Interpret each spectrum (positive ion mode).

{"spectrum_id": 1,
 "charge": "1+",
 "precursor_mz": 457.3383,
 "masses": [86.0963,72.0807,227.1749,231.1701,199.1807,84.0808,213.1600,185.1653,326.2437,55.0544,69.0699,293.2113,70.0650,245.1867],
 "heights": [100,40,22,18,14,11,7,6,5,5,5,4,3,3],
 "assignment": ["C5H12N+","C4H10N+","C12H23N2O2+","C11H23N2O3+","C11H23N2O+","C5H10N+","C11H21N2O2+","C10H21N2O+","C17H32N3O3+ (loss of C6H13NO2)","C4H7+","C5H9+","","",""]}
Result: Likely formula C23H44N4O5 ([M+H]+, ion C23H45N4O5+). It comes off at 4.6 min.

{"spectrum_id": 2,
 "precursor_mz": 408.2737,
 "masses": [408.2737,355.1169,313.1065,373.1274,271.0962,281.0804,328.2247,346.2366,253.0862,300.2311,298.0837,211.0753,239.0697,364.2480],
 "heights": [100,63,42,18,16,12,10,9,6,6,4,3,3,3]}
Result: Unknown. It comes off at 4.7 min.

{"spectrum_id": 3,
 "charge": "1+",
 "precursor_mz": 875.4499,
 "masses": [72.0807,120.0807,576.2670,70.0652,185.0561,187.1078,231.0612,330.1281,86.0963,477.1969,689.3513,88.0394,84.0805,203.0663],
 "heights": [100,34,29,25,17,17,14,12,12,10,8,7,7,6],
 "assignment": ["C4H10N+","C8H10N+","C27H38N5O9+","C4H8N+","","C8H15N2O3+","C8H11N2O6+","","C5H12N+","","","C3H6NO2+","C5H10N+","C7H11N2O5+"]}
Result: Likely formula C41H62N8O13 ([M+H]+, ion C41H63N8O13+). Class: Polypeptides. It comes off at 4.7 min.

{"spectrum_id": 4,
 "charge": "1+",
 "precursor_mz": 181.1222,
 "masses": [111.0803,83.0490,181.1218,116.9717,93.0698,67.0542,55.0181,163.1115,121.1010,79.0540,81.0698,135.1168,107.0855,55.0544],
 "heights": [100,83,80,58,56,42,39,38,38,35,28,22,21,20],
 "assignment": ["C7H11O+ (loss of C4H6O)","C5H7O+ (loss of C6H10O)","C11H17O2+ precursor","","C7H9+ (loss of C4H8O2)","C5H7+ (loss of C6H10O2)","C3H3O+ (loss of C8H14O)","C11H15O+ (loss of H2O)","C9H13+ (loss of C2H4O2)","C6H7+ (loss of C5H10O2)","C6H9+ (loss of C5H8O2)","C10H15+ (loss of CH2O2)","C8H11+ (loss of C3H6O2)","C4H7+ (loss of C7H10O2)"]}
Result: Ion formula C11H17O2+; adduct and structure open. It comes off at 4.7 min.

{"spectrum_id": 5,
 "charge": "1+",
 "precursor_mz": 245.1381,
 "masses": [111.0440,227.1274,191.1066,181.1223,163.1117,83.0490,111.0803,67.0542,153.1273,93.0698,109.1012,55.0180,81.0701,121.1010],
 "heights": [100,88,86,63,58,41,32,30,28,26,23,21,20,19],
 "assignment": ["C6H7O2+ (loss of C6H14O3)","C12H19O4+ (loss of H2O)","C12H15O2+ (loss of 3 H2O)","C11H17O2+ (loss of CH2O2 + H2O)","C11H15O+ (loss of CH6O4)","C5H7O+ (loss of C7H14O4)","C7H11O+ (loss of C5H10O4)","C5H7+ (loss of C7H14O5)","C10H17O+ (loss of C2H4O4)","C7H9+ (loss of C5H12O5)","C8H13+ (loss of C4H8O5)","C3H3O+ (loss of C9H18O4)","C6H9+ (loss of C6H12O5)","C9H13+ (loss of C3H8O5)"]}
Result: Ion C12H21O5+; neutral C12H20O5, RDBE 3; structure open. It comes off at 4.7 min.

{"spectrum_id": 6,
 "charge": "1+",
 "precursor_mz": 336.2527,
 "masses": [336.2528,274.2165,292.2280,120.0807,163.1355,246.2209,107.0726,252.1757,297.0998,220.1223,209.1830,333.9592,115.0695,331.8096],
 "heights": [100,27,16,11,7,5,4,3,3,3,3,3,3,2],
 "assignment": ["C20H34NO3+ precursor","C18H28NO+ (loss of C2H6O2)","C18H30NO2+ (loss of C2H4O)","C8H10N+","C11H17N+•","C17H28N+ (loss of C3H6O3)","C7H9N+•","","","","","","",""]}
Result: Ion formula C20H34NO3+; adduct and structure open. It comes off at 4.8 min.

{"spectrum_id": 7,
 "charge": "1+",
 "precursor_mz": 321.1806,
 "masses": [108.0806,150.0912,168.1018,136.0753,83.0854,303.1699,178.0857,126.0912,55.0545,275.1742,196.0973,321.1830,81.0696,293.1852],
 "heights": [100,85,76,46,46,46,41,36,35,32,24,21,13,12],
 "assignment": ["C7H10N+","C9H12NO+ (loss of C8H13NO3)","C9H14NO2+ (loss of C8H11NO2)","C8H10NO+ (loss of C9H15NO3)","C6H11+","C17H23N2O3+ (loss of H2O)","C10H12NO2+ (loss of C7H13NO2)","C7H12NO+ (loss of C10H13NO3)","C4H7+","C16H23N2O2+ (loss of CH2O2)","C10H14NO3+ (loss of C7H11NO)","C17H25N2O4+ precursor","C6H9+","C16H25N2O3+ (loss of CO)"]}
Result: Likely formula C17H24N2O4 ([M+H]+, ion C17H25N2O4+). It comes off at 4.9 min.

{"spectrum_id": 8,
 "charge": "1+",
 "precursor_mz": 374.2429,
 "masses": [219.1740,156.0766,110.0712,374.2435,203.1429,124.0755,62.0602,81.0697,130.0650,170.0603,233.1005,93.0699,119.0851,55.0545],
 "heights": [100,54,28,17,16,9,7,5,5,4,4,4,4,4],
 "assignment": ["C15H23O+ (loss of C6H9N3O2)","C6H10N3O2+","C5H8N3+","C21H32N3O3+ precursor","C14H19O+ (loss of C7H13N3O2)","C7H10NO+","C2H8NO+","C6H9+","C9H8N+","C11H8NO+","","","",""]}
Result: Likely formula C21H31N3O3 ([M+H]+, ion C21H32N3O3+). It comes off at 4.9 min.
Possible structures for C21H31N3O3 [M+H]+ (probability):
CC(C)(C)c1cc(CNC(Cc2cnc[nH]2)C(=O)O)cc(C(C)(C)C)c1O (in silico) 20%
not listed 80%

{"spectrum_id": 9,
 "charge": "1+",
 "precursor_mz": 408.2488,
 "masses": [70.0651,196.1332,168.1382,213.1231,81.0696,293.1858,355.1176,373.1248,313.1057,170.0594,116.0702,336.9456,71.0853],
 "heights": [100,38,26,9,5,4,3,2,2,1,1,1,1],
 "assignment": ["C4H8N+","C11H18NO2+","C10H18NO+","C10H17N2O3+ (loss of C11H17NO2)","C6H9+","","","","","","","",""]}
Result: Likely formula C21H33N3O5 ([M+H]+, ion C21H34N3O5+). It comes off at 4.9 min.
Possible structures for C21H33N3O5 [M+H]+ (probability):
CC(C)CCC(=O)N1CCCC1C(=O)N1CCCC1C(=O)N1CCCC1C(=O)O (in silico) 20%
not listed 80%

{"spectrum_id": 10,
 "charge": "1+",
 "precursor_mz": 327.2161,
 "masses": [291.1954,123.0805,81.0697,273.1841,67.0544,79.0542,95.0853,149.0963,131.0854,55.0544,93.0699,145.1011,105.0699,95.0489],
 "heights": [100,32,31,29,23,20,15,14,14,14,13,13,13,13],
 "assignment": ["C18H27O3+ (loss of 2 H2O)","C8H11O+","C6H9+","C18H25O2+ (loss of 3 H2O)","C5H7+","C6H7+","C7H11+","C10H13O+ (loss of C8H18O4)","C10H11+ (loss of C8H20O5)","C4H7+","C7H9+","C11H13+ (loss of C7H18O5)","C8H9+","C6H7O+"]}
Result: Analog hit: FA 18:2;O3 | [M+H-H2O]+ | delta +15.9949 | +O. 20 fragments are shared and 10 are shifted. That gives C18H31O5+. The link is tentative. It comes off at 5.0 min.

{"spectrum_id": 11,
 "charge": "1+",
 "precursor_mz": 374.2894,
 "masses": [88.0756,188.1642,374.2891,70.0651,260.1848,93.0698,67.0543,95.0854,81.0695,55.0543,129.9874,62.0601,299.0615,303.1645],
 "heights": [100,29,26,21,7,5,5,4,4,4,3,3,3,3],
 "assignment": ["C4H10NO+","C10H22NO2+ (loss of C10H18O3)","C20H40NO5+ precursor","C4H8N+","C13H26NO4+ (loss of C7H14O)","C7H9+","C5H7+","C7H11+","C6H9+","","","","",""]}
Result: Best ion formula, uncertain: C20H40NO5+. It comes off at 5.0 min.

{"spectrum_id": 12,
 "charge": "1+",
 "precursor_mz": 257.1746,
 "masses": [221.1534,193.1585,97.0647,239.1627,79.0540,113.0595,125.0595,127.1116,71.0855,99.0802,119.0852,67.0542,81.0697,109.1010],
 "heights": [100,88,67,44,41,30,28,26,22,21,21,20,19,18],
 "assignment": ["C14H21O2+ (loss of 2 H2O)","C13H21O+ (loss of CH2O2 + H2O)","C6H9O+ (loss of C8H16O3)","","C6H7+ (loss of C8H18O4)","C6H9O2+ (loss of C8H16O2)","C7H9O2+ (loss of C7H16O2)","C8H15O+ (loss of C6H10O3)","C5H11+ (loss of C9H14O4)","C6H11O+ (loss of C8H14O3)","C9H11+ (loss of C5H14O4)","C5H7+ (loss of C9H18O4)","C6H9+ (loss of C8H16O4)","C8H13+ (loss of C6H12O4)"]}
Result: Ion formula C14H25O4+; adduct and structure open. It comes off at 5.1 min.

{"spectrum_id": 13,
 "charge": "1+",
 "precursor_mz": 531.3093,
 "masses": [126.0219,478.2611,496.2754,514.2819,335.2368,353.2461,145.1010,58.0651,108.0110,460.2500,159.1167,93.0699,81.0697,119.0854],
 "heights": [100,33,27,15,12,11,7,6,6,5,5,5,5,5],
 "assignment": ["C2H8NO3S+","C26H40NO5S+ (loss of 2 H2O + NH3)","","C26H44NO7S+ (loss of NH3)","","","C11H13+","C3H8N+","C2H6NO2S+","C26H38NO4S+ (loss of H9NO3)","C12H15+","C7H9+","C6H9+","C9H11+"]}
Result: Likely formula C26H43NO7S ([M+NH4]+, ion C26H47N2O7S+). Class: Steroids and steroid derivatives. It comes off at 5.1 min.
Possible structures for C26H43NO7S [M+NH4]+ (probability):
CC(CCC(=O)NCCS(=O)(=O)O)C1CCC2C3C(=O)C(O)C4CC(O)CCC4(C)C3CCC12C (in silico) 14%
7-oxo-taurodeoxycholate, CC(CCC(=O)NCCS(=O)(=O)O)C1CCC2C3C(=O)CC4CC(O)CCC4(C)C3CC(O)C12C 14%
not listed 72%

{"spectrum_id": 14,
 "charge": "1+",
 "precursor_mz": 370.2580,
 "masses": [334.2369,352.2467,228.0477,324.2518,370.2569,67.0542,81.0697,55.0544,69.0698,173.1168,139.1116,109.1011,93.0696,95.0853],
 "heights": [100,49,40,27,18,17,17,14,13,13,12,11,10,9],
 "assignment": ["C20H32NO3+ (loss of 2 H2O)","C20H34NO4+ (loss of H2O)","","C19H34NO3+ (loss of CH2O2)","C20H36NO5+ precursor","C5H7+","C6H9+","C4H7+","C5H9+","C9H17O3+ (loss of C11H19NO2)","C9H15O+","C8H13+","C7H9+","C7H11+"]}
Result: Ion formula C20H36NO5+; adduct and structure open. It comes off at 5.5 min.

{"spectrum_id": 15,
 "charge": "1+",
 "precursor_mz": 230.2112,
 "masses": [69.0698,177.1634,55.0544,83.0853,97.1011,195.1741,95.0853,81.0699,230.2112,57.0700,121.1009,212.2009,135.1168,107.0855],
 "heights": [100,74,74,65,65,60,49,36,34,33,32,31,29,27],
 "assignment": ["C5H9+ (loss of C8H19NO2)","C13H21+ (loss of 2 H2O + NH3)","C4H7+ (loss of C9H21NO2)","C6H11+ (loss of C7H17NO2)","C7H13+ (loss of C6H15NO2)","C13H23O+ (loss of H2O + NH3)","C7H11+ (loss of C6H17NO2)","C6H9+ (loss of C7H19NO2)","C13H28NO2+ precursor","C4H9+ (loss of C9H19NO2)","C9H13+ (loss of C4H15NO2)","C13H26NO+ (loss of H2O)","C10H15+ (loss of C3H13NO2)","C8H11+ (loss of C5H17NO2)"]}
Result: Likely formula C13H27NO2 ([M+H]+, ion C13H28NO2+). It comes off at 5.5 min.
Possible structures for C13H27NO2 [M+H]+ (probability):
NC(=O)CCCCCCCCCCCCO (in silico) 7%
13-amino-tridecanoic acid, NCCCCCCCCCCCCC(=O)O 5%
12-aminotridecanoic acid, CC(N)CCCCCCCCCCC(=O)O 5%
not listed 83%

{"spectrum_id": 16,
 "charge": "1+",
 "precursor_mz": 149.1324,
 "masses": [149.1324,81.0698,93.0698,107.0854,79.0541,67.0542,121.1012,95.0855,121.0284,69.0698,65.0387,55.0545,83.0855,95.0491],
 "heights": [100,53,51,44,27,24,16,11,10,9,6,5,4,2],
 "assignment": ["C11H17+ precursor","C6H9+ (loss of C5H8)","C7H9+ (loss of C4H8)","C8H11+ (loss of C3H6)","C6H7+ (loss of C5H10)","C5H7+ (loss of C6H10)","C9H13+ (loss of C2H4)","C7H11+ (loss of C4H6)","","C5H9+ (loss of C6H8)","C5H5+ (loss of C6H12)","C4H7+ (loss of C7H10)","C6H11+ (loss of C5H6)",""]}
Result: Ion formula C11H17+; adduct and structure open. It comes off at 5.6 min.

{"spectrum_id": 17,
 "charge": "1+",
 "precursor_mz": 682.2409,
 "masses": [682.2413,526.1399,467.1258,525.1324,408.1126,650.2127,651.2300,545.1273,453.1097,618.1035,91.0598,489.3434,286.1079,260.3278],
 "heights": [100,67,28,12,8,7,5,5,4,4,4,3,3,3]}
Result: No confident match or formula. It comes off at 5.6 min.

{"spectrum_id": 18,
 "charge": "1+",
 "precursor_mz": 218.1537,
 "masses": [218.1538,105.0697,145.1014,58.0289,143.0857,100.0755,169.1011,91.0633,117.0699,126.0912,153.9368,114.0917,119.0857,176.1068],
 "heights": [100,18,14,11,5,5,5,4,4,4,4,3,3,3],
 "assignment": ["C14H20NO+ precursor","C8H9+ (loss of C6H11NO)","C11H13+ (loss of C3H7NO)","C2H4NO+ (loss of C12H16)","C11H11+ (loss of C3H9NO)","C5H10NO+ (loss of C9H10)","C13H13+ (loss of CH7NO)","","C9H9+ (loss of C5H11NO)","C7H12NO+ (loss of C7H8)","","C6H12NO+ (loss of C8H8)","C9H11+ (loss of C5H9NO)","C11H14NO+ (loss of C3H6)"]}
Result: Likely formula C14H19NO ([M+H]+, ion C14H20NO+). It comes off at 5.7 min.

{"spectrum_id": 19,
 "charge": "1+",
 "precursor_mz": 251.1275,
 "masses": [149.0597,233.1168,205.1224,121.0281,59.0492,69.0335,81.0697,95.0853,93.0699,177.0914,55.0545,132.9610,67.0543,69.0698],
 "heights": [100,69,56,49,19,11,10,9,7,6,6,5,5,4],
 "assignment": ["C9H9O2+ (loss of C5H10O2)","C14H17O3+ (loss of H2O)","C13H17O2+ (loss of CH2O2)","C7H5O2+ (loss of C7H14O2)","C3H7O+ (loss of C11H12O3)","C4H5O+ (loss of C10H14O3)","C6H9+ (loss of C8H10O4)","C7H11+ (loss of C7H8O4)","C7H9+ (loss of C7H10O4)","C11H13O2+ (loss of C3H6O2)","C4H7+ (loss of C10H12O4)","","C5H7+ (loss of C9H12O4)","C5H9+ (loss of C9H10O4)"]}
Result: Likely formula C14H18O4 ([M+H]+, ion C14H19O4+). Class: Organooxygen compounds. It comes off at 5.8 min.
Possible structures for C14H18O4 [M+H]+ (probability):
5-(4-ethoxyphenyl)-3-methyl-5-oxopentanoic acid, CCOc1ccc(C(=O)CC(C)CC(=O)O)cc1 22%
6-(4-ethoxyphenyl)-6-oxohexanoic acid, CCOc1ccc(C(=O)CCCCC(=O)O)cc1 17%
not listed 61%

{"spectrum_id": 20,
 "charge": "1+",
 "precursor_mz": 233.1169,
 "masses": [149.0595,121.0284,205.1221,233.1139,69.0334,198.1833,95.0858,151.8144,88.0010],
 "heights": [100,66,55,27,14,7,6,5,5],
 "assignment": ["C9H9O2+ (loss of C5H8O)","C7H5O2+ (loss of C7H12O)","C13H17O2+ (loss of CO)","","C4H5O+ (loss of C10H12O2)","","C7H11+ (loss of C7H6O3)","",""]}
Result: Ion formula C14H17O3+; adduct and structure open. Class: Organooxygen compounds. It comes off at 5.8 min.

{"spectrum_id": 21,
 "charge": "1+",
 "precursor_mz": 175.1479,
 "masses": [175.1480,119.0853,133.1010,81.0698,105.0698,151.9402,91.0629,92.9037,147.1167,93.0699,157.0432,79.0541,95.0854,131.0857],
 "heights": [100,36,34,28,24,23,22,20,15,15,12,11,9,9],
 "assignment": ["C13H19+ precursor","C9H11+ (loss of C4H8)","C10H13+ (loss of C3H6)","C6H9+ (loss of C7H10)","C8H9+ (loss of C5H10)","","","","C11H15+ (loss of C2H4)","C7H9+ (loss of C6H10)","","C6H7+ (loss of C7H12)","C7H11+ (loss of C6H8)","C10H11+ (loss of C3H8)"]}
Result: Ion formula C13H19+; adduct and structure open. It comes off at 5.9 min.
Possible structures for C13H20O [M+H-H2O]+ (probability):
2,4,7-Tridecatrienal, CCCCCC=CCC=CC=CC=O 6%
2,5,5-trimethyl-1,3,6,7-tetrahydronaphthalen-2-ol, CC1(O)CC=C2C(=CCCC2(C)C)C1 5%
not listed 89%

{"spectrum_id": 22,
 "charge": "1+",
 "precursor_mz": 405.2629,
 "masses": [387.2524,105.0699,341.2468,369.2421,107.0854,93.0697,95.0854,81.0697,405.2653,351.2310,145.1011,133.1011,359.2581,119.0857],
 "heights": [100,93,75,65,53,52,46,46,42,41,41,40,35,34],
 "assignment": ["C24H35O4+ (loss of H2O)","C8H9+","","C24H33O3+ (loss of 2 H2O)","C8H11+","C7H9+","C7H11+","C6H9+","C24H37O5+ precursor","C24H31O2+ (loss of 3 H2O)","C11H13+","C10H13+","","C9H11+"]}
Result: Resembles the [M+H-H2O]+ spectrum of cholic acid (CC(CCC(=O)O)C1CCC2C3C(O)CC4CC(O)CCC4(C)C3CC(O)C12C, m/z 391.2843); the precursor differs by +O -H2. 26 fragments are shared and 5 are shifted. Ion formula C24H37O5+. The formula is firmer than the structure. It comes off at 5.9 min.

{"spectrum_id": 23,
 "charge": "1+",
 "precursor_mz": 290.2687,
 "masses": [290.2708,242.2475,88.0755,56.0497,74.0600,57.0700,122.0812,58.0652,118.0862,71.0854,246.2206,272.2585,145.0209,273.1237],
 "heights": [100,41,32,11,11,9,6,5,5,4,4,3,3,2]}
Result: No annotation. It comes off at 6.0 min.

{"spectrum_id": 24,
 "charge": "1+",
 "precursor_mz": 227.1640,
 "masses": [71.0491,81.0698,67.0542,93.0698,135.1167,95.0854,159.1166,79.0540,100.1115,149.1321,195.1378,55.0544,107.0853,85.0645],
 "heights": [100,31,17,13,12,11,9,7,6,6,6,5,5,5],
 "assignment": ["C4H7O+ (loss of C9H16O2)","C6H9+ (loss of C7H14O3)","C5H7+ (loss of C8H16O3)","C7H9+ (loss of C6H14O3)","C10H15+ (loss of C3H8O3)","C7H11+ (loss of C6H12O3)","C12H15+ (loss of CH8O3)","C6H7+ (loss of C7H16O3)","","C11H17+ (loss of C2H6O3)","C12H19O2+ (loss of CH4O)","C4H7+ (loss of C9H16O3)","C8H11+ (loss of C5H12O3)","C5H9O+ (loss of C8H14O2)"]}
Result: Ion formula C13H23O3+; adduct and structure open. Class: Fatty Acyls. It comes off at 6.1 min.

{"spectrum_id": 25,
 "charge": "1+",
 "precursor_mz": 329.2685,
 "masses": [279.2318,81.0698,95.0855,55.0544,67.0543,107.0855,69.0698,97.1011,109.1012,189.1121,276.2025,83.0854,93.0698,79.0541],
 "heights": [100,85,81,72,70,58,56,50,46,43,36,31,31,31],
 "assignment": ["C18H31O2+ (loss of CH6O2)","C6H9+","C7H11+","C4H7+","C5H7+","C8H11+","C5H9+","C7H13+","C8H13+","","","C6H11+","C7H9+","C6H7+"]}
Result: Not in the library, but it fragments like FA 18:1;O2 offset by +14.0157 = +CH2. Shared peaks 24, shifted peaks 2. Formula C19H36O4, [M+H]+. The scaffold is a hypothesis. It comes off at 6.2 min.

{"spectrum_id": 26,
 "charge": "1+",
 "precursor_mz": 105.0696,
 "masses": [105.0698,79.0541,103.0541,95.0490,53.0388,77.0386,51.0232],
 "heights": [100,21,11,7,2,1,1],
 "assignment": ["C8H9+ precursor","C6H7+ (loss of C2H2)","","","C4H5+ (loss of C4H4)","",""]}
Result: Ion formula C8H9+; adduct and structure open. It comes off at 6.2 min.

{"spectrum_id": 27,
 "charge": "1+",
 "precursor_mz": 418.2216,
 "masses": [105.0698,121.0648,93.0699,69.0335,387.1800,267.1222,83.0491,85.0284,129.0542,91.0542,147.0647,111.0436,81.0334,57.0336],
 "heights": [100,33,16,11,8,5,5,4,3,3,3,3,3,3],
 "assignment": ["C8H9+","C8H9O+","C7H9+","C4H5O+","C22H27O6+ (loss of CH5N)","C14H19O5+ (loss of C9H13NO)","C5H7O+","","","","","","",""]}
Result: Formula only (level 4): ion C23H32NO6+; adduct uncertain. It comes off at 6.2 min.

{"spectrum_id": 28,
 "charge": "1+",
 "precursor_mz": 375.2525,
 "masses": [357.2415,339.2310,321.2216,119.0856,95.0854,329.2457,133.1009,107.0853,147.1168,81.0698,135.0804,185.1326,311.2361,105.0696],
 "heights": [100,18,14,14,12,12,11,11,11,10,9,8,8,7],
 "assignment": ["C23H33O3+ (loss of H2O)","C23H31O2+ (loss of 2 H2O)","C23H29O+ (loss of 3 H2O)","C9H11+","C7H11+","","C10H13+","C8H11+","C11H15+","C6H9+","C9H11O+","C14H17+ (loss of C9H18O4)","C22H31O+ (loss of CH2O2 + H2O)","C8H9+"]}
Result: Likely formula C23H34O4 ([M+H]+, ion C23H35O4+). It comes off at 6.3 min.
Possible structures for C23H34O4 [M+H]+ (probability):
Digitoxigenin, CC12CCC(O)CC1CCC1C2CCC2(C)C(C3=CC(=O)OC3)CCC12O 8%
CC12CCC(O)CC1CCC1C2CCC2(C)C1CC(O)C2C1=CC(=O)OC1 7%
CC12CCC(O)CC1CCC1C2CCC2(C)C(C3=CCOC3=O)CCC12O 4%
CC12CCC(O)CC1CCC1C2CCC2(C)C3CCC12OC1OC(=O)CC13 3%
not listed 78%

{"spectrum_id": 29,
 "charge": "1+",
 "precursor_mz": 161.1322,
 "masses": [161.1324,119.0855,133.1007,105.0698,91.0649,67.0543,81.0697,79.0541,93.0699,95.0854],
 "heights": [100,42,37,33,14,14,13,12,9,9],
 "assignment": ["C12H17+ precursor","C9H11+ (loss of C3H6)","C10H13+ (loss of C2H4)","C8H9+ (loss of C4H8)","","C5H7+ (loss of C7H10)","C6H9+ (loss of C6H8)","C6H7+ (loss of C6H10)","C7H9+ (loss of C5H8)","C7H11+ (loss of C5H6)"]}
Result: Ion formula C12H17+; adduct and structure open. It comes off at 6.4 min.

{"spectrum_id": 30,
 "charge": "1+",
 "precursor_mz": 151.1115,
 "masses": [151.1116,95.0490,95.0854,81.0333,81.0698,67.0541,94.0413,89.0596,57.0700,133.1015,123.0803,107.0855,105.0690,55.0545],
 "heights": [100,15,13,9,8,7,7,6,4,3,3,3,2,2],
 "assignment": ["C10H15O+ precursor","C6H7O+ (loss of C4H8)","C7H11+ (loss of C3H4O)","C5H5O+ (loss of C5H10)","C6H9+ (loss of C4H6O)","C5H7+ (loss of C5H8O)","C6H6O+•","","C4H9+ (loss of C6H6O)","C10H13+ (loss of H2O)","C8H11O+ (loss of C2H4)","C8H11+ (loss of C2H4O)","C8H9+ (loss of C2H6O)","C4H7+ (loss of C6H8O)"]}
Result: Ion formula C10H15O+; adduct and structure open. It comes off at 6.4 min.

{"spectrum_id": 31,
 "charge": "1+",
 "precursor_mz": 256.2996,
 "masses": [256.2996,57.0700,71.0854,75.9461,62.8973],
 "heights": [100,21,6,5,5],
 "assignment": ["C17H38N+ precursor","C4H9+ (loss of C13H29N)","C5H11+ (loss of C12H27N)","",""]}
Result: Ion formula C17H38N+; adduct and structure open. It comes off at 7.0 min.

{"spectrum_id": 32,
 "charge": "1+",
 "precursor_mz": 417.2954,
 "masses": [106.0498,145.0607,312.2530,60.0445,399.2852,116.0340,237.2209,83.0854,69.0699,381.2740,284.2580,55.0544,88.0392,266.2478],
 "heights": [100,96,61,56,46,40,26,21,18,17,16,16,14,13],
 "assignment": ["C3H8NO3+","C5H9N2O3+","","C2H6NO+","C21H39N2O5+ (loss of H2O)","","C16H29O+ (loss of C5H12N2O5)","C6H11+","C5H9+","C21H37N2O4+ (loss of 2 H2O)","","C4H7+","C3H6NO2+",""]}
Result: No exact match. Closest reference: 3-hydroxyhexadecanoyl serine, CCCCCCCCCCCCCC(O)CC(=O)NC(CO)C(=O)O ([M+H]+ 360.2744), shifted by +57.0215 (+C2H3NO). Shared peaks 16, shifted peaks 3. That gives C21H40N2O6 ([M+H]+). The scaffold is a hypothesis. It comes off at 7.3 min.

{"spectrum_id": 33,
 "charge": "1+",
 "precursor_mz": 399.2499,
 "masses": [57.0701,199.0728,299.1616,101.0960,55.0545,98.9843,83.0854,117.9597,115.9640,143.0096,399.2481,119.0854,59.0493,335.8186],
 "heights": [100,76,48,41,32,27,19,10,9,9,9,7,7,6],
 "assignment": ["C4H9+","C6H16O5P+","C12H28O6P+ (loss of C6H12O)","C6H13O+","C4H7+","H4O4P+","C6H11+","","","C2H8O5P+","C18H40O7P+ precursor","C9H11+","C3H7O+",""]}
Result: Ion formula C18H40O7P+; adduct and structure open. It comes off at 7.6 min.

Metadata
Source: Mus musculus
Acquired on: Q Exactive
Preparation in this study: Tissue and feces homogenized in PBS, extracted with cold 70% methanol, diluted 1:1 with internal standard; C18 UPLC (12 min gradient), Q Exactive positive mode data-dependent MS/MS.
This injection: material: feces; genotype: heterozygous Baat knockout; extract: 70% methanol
Data set: BAAT knockout mouse metabolome
